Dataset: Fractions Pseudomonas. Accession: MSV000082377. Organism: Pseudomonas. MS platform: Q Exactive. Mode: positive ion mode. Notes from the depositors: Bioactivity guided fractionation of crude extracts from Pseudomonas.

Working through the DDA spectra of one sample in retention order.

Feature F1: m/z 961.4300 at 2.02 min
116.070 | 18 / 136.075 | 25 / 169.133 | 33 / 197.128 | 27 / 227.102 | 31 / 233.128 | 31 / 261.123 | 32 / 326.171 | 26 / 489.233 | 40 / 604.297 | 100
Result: No annotation.

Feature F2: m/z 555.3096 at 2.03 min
86.060 | 10 "C4H8NO+" / 127.086 | 8 "C6H11N2O+" / 143.081 | 7 "C6H11N2O2+" / 143.118 | 6 "C7H15N2O+" / 155.081 | 11 "C7H11N2O2+" / 169.133 | 6 "C9H17N2O+" / 171.076 | 17 "C7H11N2O3+" / 215.139 | 100 "C10H19N2O3+" / 272.160 | 14 "C12H22N3O4+" / 385.208 | 84 "C17H29N4O6+"
Result: C25H43N6O8+; most likely C25H42N6O8 as [M+H]+. No structure assigned. (p = 0.98)

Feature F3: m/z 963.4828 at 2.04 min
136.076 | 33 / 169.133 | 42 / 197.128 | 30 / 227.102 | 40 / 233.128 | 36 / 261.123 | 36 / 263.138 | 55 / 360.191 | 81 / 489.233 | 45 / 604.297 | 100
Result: Unassigned.
